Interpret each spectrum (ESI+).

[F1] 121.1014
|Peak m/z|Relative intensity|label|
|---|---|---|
|121.1017|435|precursor|
|105.0705|160|C8H9+ (CH4 lost)|
|103.0549|181||
|95.0498|112||
|93.0706|999|C7H9+ (C2H4 lost)|
|91.0549|217|C7H7+ (C2H6 lost)|
|79.0550|617|C6H7+ (C3H6 lost)|
|67.0551|116|C5H7+ (C4H6 lost)|
|65.0395|46|C5H5+ (C4H8 lost)|
|55.0551|158|C4H7+ (C5H6 lost)|
|53.0395|62|C4H5+ (C5H8 lost)|
Call: Ion formula C9H13+; adduct and structure open. Possibly formed in the source. (p = 1.00). tR 10 s.

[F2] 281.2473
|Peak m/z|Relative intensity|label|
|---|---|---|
|263.2377|408|C18H31O+ (H2O lost)|
|245.2266|387||
|133.1017|256|C10H13+ (C8H20O2 lost)|
|123.1170|241|C9H15+ (C9H18O2 lost)|
|111.1173|244|C8H15+ (C10H18O2 lost)|
|109.1018|489|C8H13+ (C10H20O2 lost)|
|107.0862|252|C8H11+ (C10H22O2 lost)|
|97.1018|592|C7H13+ (C11H20O2 lost)|
|95.0862|954|C7H11+ (C11H22O2 lost)|
|93.0706|422|C7H9+ (C11H24O2 lost)|
|83.0863|560|C6H11+ (C12H22O2 lost)|
|81.0707|989|C6H9+|
|79.0549|232|C6H7+|
|71.0864|301|C5H11+|
|69.0707|999|C5H9+|
|67.0551|694|C5H7+|
|57.0708|493|C4H9+|
|55.0551|536|C4H7+|
Call: [M+H]+ of FA 18:2, C18H32O2; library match, given at the level the spectrum supports. Belongs to fatty acid. tR 11 s.

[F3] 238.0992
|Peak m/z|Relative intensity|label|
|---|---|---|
|238.1001|804|precursor|
|220.2147|42||
|220.0893|369|C13H15ClN+ (H2O lost)|
|207.0579|284|C12H12ClO+ (CH5N lost)|
|189.0472|51|C12H10Cl+ (CH7NO lost)|
|179.0628|298|C11H12Cl+ (C2H5NO lost)|
|163.0314|149|C10H8Cl+ (C3H9NO lost)|
|152.0263|76|C8H7ClN+ (C5H10O lost)|
|151.0313|46|C9H8Cl+ (C4H9NO lost)|
|125.0157|999|C7H6Cl+ chlorobenzyl|
|81.0706|50||
|69.0707|47||
|67.0550|86|C5H7+ (C8H10ClNO lost)|
Call: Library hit: Ketamine; C13H16ClNO; [M+H]+; CNC1(c2ccccc2Cl)CCCCC1=O. (Benzenoids > Benzene and substituted derivatives). tR 11 s.

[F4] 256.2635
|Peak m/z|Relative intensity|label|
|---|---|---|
|256.2639|999|precursor|
|220.2144|39||
|102.0921|57|C5H12NO+ (C11H22 lost)|
|97.1019|41|C7H13+ (C9H21NO lost)|
|95.0861|26|C7H11+ (C9H23NO lost)|
|88.0764|124|C4H10NO+ (C12H24 lost)|
|85.1019|24|C6H13+ (C10H21NO lost)|
|84.0897|28||
|83.0863|66|C6H11+ (C10H23NO lost)|
|81.0709|33|C6H9+ (C10H25NO lost)|
|74.0607|40|C3H8NO+ (C13H26 lost)|
|71.0864|56|C5H11+ (C11H23NO lost)|
|70.0740|26||
|69.0707|111|C5H9+ (C11H25NO lost)|
|67.0551|27|C5H7+ (C11H27NO lost)|
|57.0708|138|C4H9+ (C12H25NO lost)|
|56.0585|25||
|55.0552|69|C4H7+|
Call: Level 3: C16H33NO | [M+H]+ | Palmitamide or isomer | CCCCCCCCCCCCCCCC(N)=O In shorthand, FA 16:0 amide. The spectrum does not place double bonds or branches. Compound class: Lipids and lipid-like molecules > Fatty Acyls. tR 12 s.

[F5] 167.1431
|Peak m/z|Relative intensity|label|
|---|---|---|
|167.1435|395|precursor|
|149.1330|293|C11H17+ (H2O lost)|
|149.0966|267||
|121.1017|454|C9H13+ (C2H6O lost)|
|107.0862|487|C8H11+ (C3H8O lost)|
|97.0654|473|C6H9O+ (C5H10 lost)|
|97.0291|292||
|95.0862|303|C7H11+ (C4H8O lost)|
|95.0499|243|C6H7O+ (C5H12 lost)|
|93.0706|999|C7H9+ (C4H10O lost)|
|83.0862|245|C6H11+ (C5H8O lost)|
|83.0499|971|C5H7O+ (C6H12 lost)|
|81.0706|519|C6H9+ (C5H10O lost)|
|79.0550|897|C6H7+ (C5H12O lost)|
|69.0707|504|C5H9+ (C6H10O lost)|
|67.0551|427|C5H7+ (C6H12O lost)|
|55.0552|548|C4H7+ (C7H12O lost)|
|55.0188|277|C3H3O+ (C8H16 lost)|
Call: Ion formula C11H19O+; adduct and structure open. (p = 1.00). tR 12 s.

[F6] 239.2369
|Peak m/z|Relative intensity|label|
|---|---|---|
|125.0158|57||
|123.1175|114|C9H15+ (C7H16O lost)|
|109.1018|378|C8H13+ (C8H18O lost)|
|97.1018|188|C7H13+ (C9H18O lost)|
|95.0862|993|C7H11+ (C9H20O lost)|
|93.0705|60|C7H9+ (C9H22O lost)|
|85.1019|338|C6H13+ (C10H18O lost)|
|85.0654|51|C5H9O+ (C11H22 lost)|
|83.0863|378|C6H11+ (C10H20O lost)|
|81.0706|720|C6H9+ (C10H22O lost)|
|79.0551|79|C6H7+ (C10H24O lost)|
|71.0864|567|C5H11+ (C11H20O lost)|
|71.0499|54|C4H7O+ (C12H24 lost)|
|69.0707|325|C5H9+ (C11H22O lost)|
|67.0551|672|C5H7+ (C11H24O lost)|
|57.0708|999|C4H9+ (C12H22O lost)|
|57.0344|138|C3H5O+ (C13H26 lost)|
|55.0552|294|C4H7+ (C12H24O lost)|
Call: Ion formula C16H31O+; adduct and structure open. Class: Fatty Acyls. (p = 1.00). tR 12 s.

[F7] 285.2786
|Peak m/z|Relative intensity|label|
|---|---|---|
|285.2787|632|precursor|
|135.1173|78||
|109.1019|122||
|103.0760|184|C5H11O2+ (C13H26 lost)|
|97.1018|115||
|97.0655|78||
|95.0862|270|C7H11+ (C11H26O2 lost)|
|93.0707|80||
|89.0604|275||
|85.1019|264||
|85.0292|231||
|83.0863|200|C6H11+|
|81.0707|271|C6H9+|
|71.0863|527|C5H11+|
|69.0707|352|C5H9+|
|67.0551|190|C5H7+|
|57.0708|999|C4H9+|
|55.0551|288||
Call: Formula C18H36O2, ion [M+H]+. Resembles Methyl heptadecanoate (CCCCCCCCCCCCCCCCC(=O)OC) but not peak for peak; possibly an isomer. Chain isomers are possible. Belongs to Fatty Acyls. tR 12 s.

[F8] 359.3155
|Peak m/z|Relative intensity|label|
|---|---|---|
|341.3057|842|C21H41O3+ (H2O lost)|
|285.2800|104|C18H37O2+ (C3H6O2 lost)|
|267.2692|246|C18H35O+ (C3H8O3 lost)|
|137.1331|69|C10H17+|
|123.1173|139|C9H15+|
|111.1177|126|C8H15+|
|109.1018|307|C8H13+|
|97.1019|301|C7H13+|
|95.0862|579|C7H11+|
|85.1019|359|C6H13+|
|83.0863|243|C6H11+|
|81.0707|406|C6H9+|
|71.0863|731|C5H11+|
|69.0707|199|C5H9+|
|67.0551|247|C5H7+|
|57.0708|999|C4H9+|
|57.0345|63|C3H5O+|
|55.0551|139|C4H7+|
Call: MG 18:0, C21H42O4, [M+H]+ (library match). Belongs to monoacylglycerol. tR 12 s.

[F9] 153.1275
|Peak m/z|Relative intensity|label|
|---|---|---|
|153.1278|167|precursor|
|135.1173|74|C10H15+ (H2O lost)|
|111.9689|226||
|109.1021|52|C8H13+ (C2H4O lost)|
|107.0861|138|C8H11+ (C2H6O lost)|
|102.9490|53||
|97.0655|208|C6H9O+ (C4H8 lost)|
|93.0706|252|C7H9+ (C3H8O lost)|
|91.0551|69|C7H7+ (C3H10O lost)|
|88.9530|49||
|83.0499|999|C5H7O+ (C5H10 lost)|
|81.0707|95|C6H9+ (C4H8O lost)|
|79.0550|268|C6H7+ (C4H10O lost)|
|70.9426|136||
|69.0707|176|C5H9+ (C5H8O lost)|
|67.0550|204|C5H7+ (C5H10O lost)|
|57.0345|60|C3H5O+ (C7H12 lost)|
|55.0552|238|C4H7+ (C6H10O lost)|
Call: Ion formula C10H17O+; adduct and structure open. (p = 1.00). tR 13 s.

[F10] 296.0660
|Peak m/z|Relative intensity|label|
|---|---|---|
|296.0662|631|precursor|
|236.9928|355|C5H11KO6P+ (piece *CCOP(=O)([O-])OCC(O)CO)|
|104.1075|999|C5H14NO+ choline|
|86.0971|219|C5H12N+|
Call: [M+K]+ of C8H20NO6P: Glycero-3-phosphocholine, C[N+](C)(C)CCOP(=O)([O-])OCC(O)CO. Class: Glycerophospholipids. (p = 0.95). tR 15 s.
Possible structures for C8H20NO6P [M+K]+ (probability): 0.95 Glycero-3-phosphocholine, C[N+](C)(C)CCOP(=O)([O-])OCC(O)CO; 0.05 other

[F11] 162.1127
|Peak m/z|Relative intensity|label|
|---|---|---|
|162.1128|999|precursor|
|103.0395|358|C4H7O3+ (C3H9N lost)|
|102.0919|110|C5H12NO+ (C2H4O2 lost)|
|85.0291|135|C4H5O2+ (C3H11NO lost)|
|60.0816|256|C3H10N+ (C4H6O3 lost)|
|57.0343|15|C3H5O+ (C4H11NO2 lost)|
Call: Ion formula C7H16NO3+; adduct and structure open. (p = 1.00). tR 15 s.

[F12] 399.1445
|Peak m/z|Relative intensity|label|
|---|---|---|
|300.8633|67||
|298.0972|236||
|282.8530|45||
|264.0901|64|C14H10N5O+ (CH13NO4S lost)|
|252.0782|42||
|250.0939|999|C10H12N5O3+ (piece *CC1OC(n2cnc3c(N)ncnc32)C(O)C1O)|
|180.9045|187||
|164.9305|60||
|136.0622|910||
|102.0556|374|C4H8NO2+ (piece *CCC(N)C(=O)O)|
|97.0291|817|C5H5O2+|
|74.0610|51|C3H8NO+|
|74.0245|49|C2H4NO2+|
|69.0343|59|C4H5O+|
|61.0115|53|C2H5S+|
|56.0504|180|C3H6N+|
Call: S-adenosyl-L-methionine, C15H23N6O5S, [M]+, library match (level 2). SMILES C[S+](CCC(N)C(=O)O)CC1OC(n2cnc3c(N)ncnc32)C(O)C1O. Compound class: Nucleosides, nucleotides, and analogues / 5-deoxyribonucleosides. tR 19 s.

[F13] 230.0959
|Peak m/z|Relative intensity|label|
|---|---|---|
|230.0963|273|precursor|
|186.1065|437|C8H16N3S+ (CO2 lost)|
|169.9862|70||
|127.0329|999|C5H7N2S+ (C4H9NO2 lost)|
|118.0868|60||
|100.0222|84|C4H6NS+ (C5H10N2O2 lost)|
|69.0581|102||
|68.0503|68|C4H6N+ (C5H10N2O2S lost)|
|60.0817|299|C3H10N+ protonated trimethylamine|
Call: Level 2: Ergothioneine | C9H15N3O2S | [M+H]+ | C[N+](C)(C)C(Cc1c[nH]c(=S)[nH]1)C(=O)[O-]. Belongs to Organic acids and derivatives > Carboxylic acids and derivatives. tR 20 s.

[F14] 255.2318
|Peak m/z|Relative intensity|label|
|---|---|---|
|237.2218|347|C16H29O+ (H2O lost)|
|219.2110|559||
|196.8786|692||
|144.9872|329||
|142.9486|600||
|135.1174|336|C10H15+ (C6H16O2 lost)|
|121.1020|373|C9H13+ (C7H18O2 lost)|
|107.0860|344|C8H11+ (C8H20O2 lost)|
|97.1019|446|C7H13+ (C9H18O2 lost)|
|95.0862|539|C7H11+ (C9H20O2 lost)|
|83.0863|584|C6H11+ (C10H20O2 lost)|
|81.0706|598|C6H9+ (C10H22O2 lost)|
|71.0863|480|C5H11+ (C11H20O2 lost)|
|69.0707|999|C5H9+ (C11H22O2 lost)|
|67.0550|385|C5H7+ (C11H24O2 lost)|
|62.9826|388||
|57.0708|799|C4H9+ (C12H22O2 lost)|
|55.0551|677|C4H7+|
Call: Ion formula C16H31O2+; adduct and structure open. Class: Fatty Acyls. (p = 1.00). tR 22 s.

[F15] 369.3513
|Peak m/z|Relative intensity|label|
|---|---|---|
|369.3521|999|precursor|
|175.1486|130|C13H19+ (C14H26 lost)|
|161.1328|361|C12H17+|
|149.1327|120|C11H17+|
|147.1172|456|C11H15+|
|135.1173|283|C10H15+|
|133.1016|138|C10H13+|
|121.1017|121|C9H13+|
|119.0861|169|C9H11+|
|109.1017|322|C8H13+|
|107.0861|166|C8H11+|
|105.0705|213|C8H9+|
|95.0862|394|C7H11+|
|93.0705|182|C7H9+|
|83.0863|156|C6H11+|
|81.0706|363|C6H9+|
|69.0707|172|C5H9+|
|67.0551|170|C5H7+|
Call: Ion formula C27H45+; adduct and structure open. Class: Steroids and steroid derivatives. (p = 1.00). tR 22 s.

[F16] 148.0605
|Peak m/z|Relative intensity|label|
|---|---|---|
|148.0605|51|precursor|
|130.0503|180|C5H8NO3+ (H2O lost)|
|102.0556|260|C4H8NO2+ (CH2O2 lost)|
|84.0451|999|C4H6NO+ (CH2O2 + H2O lost)|
|56.0503|43|C3H6N+ (C2H4O4 lost)|
Call: C5H9NO4, seen as [M+H]+. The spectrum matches glutamic acid, NC(CCC(=O)O)C(=O)O (MSI level 2). Belongs to Organic acids and derivatives > Carboxylic acids and derivatives. tR 22 s.

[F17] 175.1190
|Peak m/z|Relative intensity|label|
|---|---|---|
|175.1195|601|precursor|
|158.0929|126|C6H12N3O2+ (NH3 lost)|
|151.9379|54||
|133.9269|46||
|130.0979|166|C5H12N3O+ (CH3NO lost)|
|116.0711|384|C5H10NO2+ (piece *CCCC(N)C(=O)O)|
|112.0873|52|C5H10N3+ (CH5NO2 lost)|
|72.0816|52|C4H10N+ (C2H5N3O2 lost)|
|70.0659|999|C4H8N+ (C2H7N3O2 lost)|
|60.0565|460||
Call: C6H14N4O2, seen as [M+H]+. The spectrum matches Arginine, N=C(N)NCCCC(N)C(=O)O (MSI level 2). Class: Carboxylic acids and derivatives. tR 22 s.

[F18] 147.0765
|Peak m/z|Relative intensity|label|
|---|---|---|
|130.0868|42||
|130.0504|544|C5H8NO3+ (NH3 lost)|
|101.0716|49|C4H9N2O+ (CH2O2 lost)|
|84.0815|194||
|84.0451|999|C4H6NO+ (CH5NO2 lost)|
Call: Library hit: Glutamine; C5H10N2O3; [M+H]+; N=C(O)CCC(N)C(=O)O. Belongs to Carboxylic acids and derivatives. tR 24 s.

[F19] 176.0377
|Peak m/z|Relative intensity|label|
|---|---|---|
|176.0380|741|precursor|
|159.0768|177||
|148.0430|198|C5H10NO2S+ (CO lost)|
|130.0867|110||
|130.0488|97||
|130.0325|756|C5H8NOS+ (CH2O2 lost)|
|113.0715|126||
|112.0221|345|C5H6NS+ (CH2O2 + H2O lost)|
|105.0011|158|C3H5O2S+ (C3H5NO lost)|
|102.0378|67|C4H8NS+ (C2H2O3 lost)|
|88.0400|73|C3H6NO2+ (C3H4OS lost)|
|86.9906|146|C3H3OS+ (C3H7NO2 lost)|
|86.0066|333|C3H4NS+ (C3H6O3 lost)|
|85.0291|97|C4H5O2+ (C2H5NOS lost)|
|84.0451|999|C4H6NO+ (C2H4O2S lost)|
|72.0452|92|C3H6NO+ (C3H4O2S lost)|
|70.0659|205|C4H8N+ (C2H2O3S lost)|
|58.9959|266|C2H3S+ (C4H7NO3 lost)|
Call: Ion formula C6H10NO3S+; adduct and structure open. Class: Carboxylic acids and derivatives. (p = 0.99). tR 25 s.

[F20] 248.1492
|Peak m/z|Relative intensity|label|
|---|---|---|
|248.1497|654|precursor|
|189.0764|82|C8H13O5+ (C3H9N lost)|
|103.0396|126|C4H7O3+ (C7H15NO2 lost)|
|85.0291|999|C4H5O2+ (C7H17NO3 lost)|
|60.0817|103|C3H10N+ (C8H12O5 lost)|
Call: Lipid CAR 4:0;O (C11H21NO5, [M+H]+), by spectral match. The places of the oxygens and of any double bond are not determined. Belongs to acylcarnitine. tR 25 s.

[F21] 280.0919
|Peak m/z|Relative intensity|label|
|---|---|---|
|280.0926|945|precursor|
|221.0190|999|C5H11NaO6P+ (piece *CCOP(=O)([O-])OCC(O)CO)|
|199.9901|130||
|181.9800|125||
|130.0504|53|C5H8NO3+ (C3H12NaO3P lost)|
|104.1077|859|C5H14NO+ choline|
|86.0971|247|C5H12N+ (C3H8NaO6P lost)|
|84.0453|112|C4H6NO+ (C4H14NaO5P lost)|
|60.0816|47|C3H10N+ protonated trimethylamine|
Call: [M+Na]+ of C8H20NO6P: Glycero-3-phosphocholine, C[N+](C)(C)CCOP(=O)([O-])OCC(O)CO. Class: Glycerophospholipids. (p = 0.95). tR 26 s.
Possible structures for C8H20NO6P [M+Na]+ (probability): 0.95 Glycero-3-phosphocholine, C[N+](C)(C)CCOP(=O)([O-])OCC(O)CO; 0.05 other

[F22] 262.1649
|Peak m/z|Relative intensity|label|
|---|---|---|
|262.1657|640|precursor|
|145.0500|103|C6H9O4+ (C6H15NO lost)|
|85.0292|999|C4H5O2+ (C8H19NO3 lost)|
|60.0817|92|C3H10N+|
|59.0501|83|C3H7O+|
Call: [M+H]+ of CAR 5:0;O, C12H23NO5 (rule-based lipid annotation). tR 28 s.

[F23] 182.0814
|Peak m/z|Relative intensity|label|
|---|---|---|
|182.0814|67|precursor|
|165.0551|424|C9H9O3+ (NH3 lost)|
|159.0136|263||
|147.0445|167|C9H7O2+ (H2O + NH3 lost)|
|136.0762|999|C8H10NO+ (CH2O2 lost)|
|130.9824|68||
|123.0446|439|C7H7O2+ (C2H5NO lost)|
|119.0497|289|C8H7O+ (CH5NO2 lost)|
|116.9668|61||
|95.0498|98|C6H7O+ (C3H5NO2 lost)|
|91.0550|220|C7H7+ (C2H5NO3 lost)|
Call: Ion formula C9H12NO3+; adduct and structure open. Class: Carboxylic acids and derivatives. (p = 1.00). tR 30 s.

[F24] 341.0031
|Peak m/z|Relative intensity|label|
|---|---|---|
|341.0001|67||
|322.9934|258|C6H13O11P2+ (H2O lost)|
|304.9835|44|C6H11O10P2+ (2 H2O lost)|
|243.0272|264|C6H12O8P+ (H3PO4 lost)|
|225.0162|174||
|207.0058|182||
|205.0983|64||
|188.0716|116||
|146.0605|76||
|127.0395|446|C6H7O3+|
|109.0290|771|C6H5O2+|
|99.0450|67|C5H7O2+|
|98.9849|999|H4O4P+|
|81.0343|470|C5H5O+|
|71.0866|41|C5H11+|
|57.0708|50|C4H9+|
Call: Likely formula C6H14O12P2 ([M+H]+, ion C6H15O12P2+). Class: Organooxygen compounds. (p = 0.99). tR 30 s.
Possible structures for C6H14O12P2 [M+H]+ (probability): 0.16 1,6-di-O-phosphono-fructose, O=C(COP(=O)(O)O)C(O)C(O)C(O)COP(=O)(O)O; 0.14 Fosfructose, O=P(O)(O)OCC1OC(O)(COP(=O)(O)O)C(O)C1O; 0.09 1D-Myo-inositol 1,3-bisphosphate, O=P(O)(O)OC1C(O)C(O)C(O)C(OP(=O)(O)O)C1O; 0.07 Glucose-1,6-diphosphate, O=P(O)(O)OCC1OC(OP(=O)(O)O)C(O)C(O)C1O; 0.04 O=P(O)(O)OCC1OC(O)C(OP(=O)(O)O)C(O)C1O (in silico); 0.50 other

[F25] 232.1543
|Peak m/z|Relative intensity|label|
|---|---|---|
|232.1547|408|precursor|
|211.9418|51||
|208.8883|149||
|193.9309|76||
|188.9252|159||
|173.0812|109|C8H13O4+ (C3H9N lost)|
|170.9144|106||
|132.9586|48||
|85.0292|999|C4H5O2+ (C7H17NO2 lost)|
|60.0817|96|C3H10N+ (C8H12O4 lost)|
Call: acylcarnitine; CAR 4:0; C11H21NO4; [M+H]+. Branching and the place of the chain on the backbone are not determined. tR 30 s.

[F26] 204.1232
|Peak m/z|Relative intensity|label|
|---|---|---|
|204.1236|368|precursor|
|145.0499|107|C6H9O4+ (C3H9N lost)|
|85.0291|999|C4H5O2+ (C5H13NO2 lost)|
|60.0817|129|C3H10N+ (C6H8O4 lost)|
|60.0453|48|C2H6NO+ (C7H12O3 lost)|
Call: Ion formula C9H18NO4+; adduct and structure open. Class: Carboxylic acids and derivatives. (p = 1.00). tR 34 s.

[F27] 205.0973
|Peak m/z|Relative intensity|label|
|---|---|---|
|188.0712|999|C11H10NO2+ (NH3 lost)|
|170.0606|61|C11H8NO+ (H2O + NH3 lost)|
|159.0921|105|C10H11N2+ (CH2O2 lost)|
|146.0605|758|C9H8NO+ (C2H5NO lost)|
|144.0813|180|C10H10N+ (CH3NO2 lost)|
|132.0812|88|C9H10N+ (C2H3NO2 lost)|
|118.0656|290|C8H8N+ (C3H5NO2 lost)|
|86.0325|54||
|85.0291|82||
Call: [M+H]+ of Tryptophan (C11H12N2O2); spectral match. [nH]1cc(CC(N)C(=O)O)c2ccccc12 Could also be O=C(O)CNCc1c[nH]c2ccccc12. Belongs to Indoles and derivatives. tR 35 s.

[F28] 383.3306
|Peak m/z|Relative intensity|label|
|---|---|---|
|383.3308|999|precursor|
|175.1122|71|C12H15O+|
|157.1012|55|C12H13+|
|147.1175|72|C11H15+|
|135.1174|116|C10H15+|
|109.1018|98|C8H13+|
|105.0708|63|C8H9+|
|97.1019|58|C7H13+|
|97.0291|68||
|95.0863|182|C7H11+|
|93.0707|95|C7H9+|
|83.0864|51|C6H11+|
|81.0706|358|C6H9+|
|79.0551|87|C6H7+|
|69.0708|49|C5H9+|
|67.0552|48|C5H7+|
|57.0709|72|C4H9+|
|55.0552|70|C4H7+|
Call: Ion formula C27H43O+; adduct and structure open. Class: Steroids and steroid derivatives. (p = 1.00). tR 36 s.

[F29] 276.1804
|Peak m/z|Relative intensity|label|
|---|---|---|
|276.1814|649|precursor|
|270.9303|127||
|252.9192|317||
|234.9080|67||
|229.9287|72||
|226.8945|70||
|190.9639|130||
|172.9529|554||
|154.9421|299||
|147.0772|69||
|136.9314|116||
|130.0503|80|C5H8NO3+ (C8H18O2 lost)|
|115.0758|83|C6H11O2+ (C7H15NO3 lost)|
|113.0005|96||
|85.0291|999|C4H5O2+ (C9H21NO3 lost)|
|84.0451|128|C4H6NO+ (C9H20O4 lost)|
|69.0707|127|C5H9+|
|60.0817|91|C3H10N+|
Call: [M+H]+ of CAR 6:0;O, C13H25NO5 (rule-based lipid annotation). The places of the oxygens and of any double bond are not determined. tR 36 s.

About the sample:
Organism or sample type: Mus musculus
Acquired on: Q Exactive Plus
This injection: treatment: influenza A virus infection; extract: methanol-water then dichloromethane-methanol; material: lung tissue; latitude and longitude as deposited: 35.19 N, 97.44 W; health: influenza; method: C8 reverse phase, positive polarity, ddMS2, Q Exactive Plus
Dataset: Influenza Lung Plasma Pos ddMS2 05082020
